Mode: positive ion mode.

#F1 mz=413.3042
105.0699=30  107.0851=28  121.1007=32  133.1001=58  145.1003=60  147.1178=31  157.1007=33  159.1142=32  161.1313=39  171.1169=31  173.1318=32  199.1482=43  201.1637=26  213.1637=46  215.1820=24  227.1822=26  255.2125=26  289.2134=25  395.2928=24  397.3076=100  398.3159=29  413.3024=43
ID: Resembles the [M+H-2H2O]+ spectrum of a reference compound (CC(CCC(O)C(C)C(=O)O)C1CCC2C3C(O)CC4CC(O)CCC4(C)C3CCC12C, m/z 415.3207); the precursor differs by -H2. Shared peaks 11, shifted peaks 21. That gives C27H41O3+. The formula is firmer than the structure. Eluted at 158 s.
Assigned peaks: 105.0699: C8H9+; 107.0851: C8H11+; 121.1007: C9H13+; 133.1001: C10H13+; 145.1003: C11H13+; 157.1007: C12H13+; 161.1313: C12H17+; 171.1169: C13H15+; 173.1318: C13H17+; 201.1637: C15H21+; 213.1637: C16H21+; 395.2928: C27H39O2+ (H2O lost); 413.3024: precursor

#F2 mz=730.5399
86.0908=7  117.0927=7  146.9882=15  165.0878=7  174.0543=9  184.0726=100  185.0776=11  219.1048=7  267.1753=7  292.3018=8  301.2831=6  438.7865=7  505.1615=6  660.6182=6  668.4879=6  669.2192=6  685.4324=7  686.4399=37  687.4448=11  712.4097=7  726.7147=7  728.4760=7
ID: [M+H]+ of PC 32:2, C40H76NO8P (rule-based lipid annotation). Only the total of carbons and double bonds is known. Eluted at 464 s.
Assigned peaks: 174.0543: C10H8NO2+; 184.0726: C5H15NO4P+

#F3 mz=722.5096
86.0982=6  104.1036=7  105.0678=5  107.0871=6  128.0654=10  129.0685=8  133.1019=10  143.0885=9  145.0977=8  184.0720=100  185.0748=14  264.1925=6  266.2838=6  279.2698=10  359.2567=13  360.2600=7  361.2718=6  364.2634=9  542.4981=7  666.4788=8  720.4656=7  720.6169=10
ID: Composition C41H73NO7P+; not identified further. Class: Glycerophospholipids. Eluted at 400 s.
Assigned peaks: 129.0685: C10H9+; 184.0720: C5H15NO4P+; 266.2838: C18H36N+; 359.2567: C23H35O3+; 361.2718: C23H37O3+; 364.2634: C25H34NO+

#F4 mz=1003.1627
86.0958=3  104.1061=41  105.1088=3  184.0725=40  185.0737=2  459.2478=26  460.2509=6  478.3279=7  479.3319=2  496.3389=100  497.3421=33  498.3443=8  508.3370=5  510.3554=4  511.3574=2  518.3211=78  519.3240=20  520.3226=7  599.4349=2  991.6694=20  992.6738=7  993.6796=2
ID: No confident match or formula. Eluted at 218 s.

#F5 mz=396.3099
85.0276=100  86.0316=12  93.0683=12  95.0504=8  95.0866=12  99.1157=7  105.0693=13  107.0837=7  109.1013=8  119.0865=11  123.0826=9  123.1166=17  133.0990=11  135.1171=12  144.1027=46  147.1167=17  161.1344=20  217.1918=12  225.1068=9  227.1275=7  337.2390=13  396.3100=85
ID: Composition C23H42NO4+; not identified further. Eluted at 196 s.
Assigned peaks: 85.0276: C4H5O2+; 99.1157: C7H15+; 105.0693: C8H9+; 109.1013: C8H13+; 123.1166: C9H15+; 135.1171: C10H15+; 147.1167: C11H15+; 227.1275: C12H19O4+ (C11H23N lost); 396.3100: precursor

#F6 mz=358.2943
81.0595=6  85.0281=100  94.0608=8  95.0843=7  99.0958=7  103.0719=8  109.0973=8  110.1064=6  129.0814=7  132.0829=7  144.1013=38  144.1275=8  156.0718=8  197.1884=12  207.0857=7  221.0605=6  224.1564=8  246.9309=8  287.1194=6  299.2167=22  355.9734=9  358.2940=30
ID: Composition C20H40NO4+; not identified further. Class: Fatty Acyls. Eluted at 190 s.
Assigned peaks: 85.0281: C4H5O2+; 95.0843: C7H11+; 144.1013: C7H14NO2+; 197.1884: C13H25O+ (C7H15NO3 lost); 358.2940: precursor

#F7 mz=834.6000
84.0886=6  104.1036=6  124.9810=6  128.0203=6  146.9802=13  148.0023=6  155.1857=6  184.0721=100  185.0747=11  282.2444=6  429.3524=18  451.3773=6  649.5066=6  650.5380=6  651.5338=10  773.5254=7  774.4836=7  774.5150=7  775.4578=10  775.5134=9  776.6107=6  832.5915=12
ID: Lipid PC 40:6 (C48H84NO8P, [M+H]+); chains and positions are not fixed. Eluted at 378 s.
Assigned peaks: 184.0721: C5H15NO4P+; 451.3773: C28H51O4+

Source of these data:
Species: Mus musculus
MS platform: impact
Material: feces
Genotype: ApoE knockout
Title: ApoE-Knockout Mice Hypoxia Antibiotics
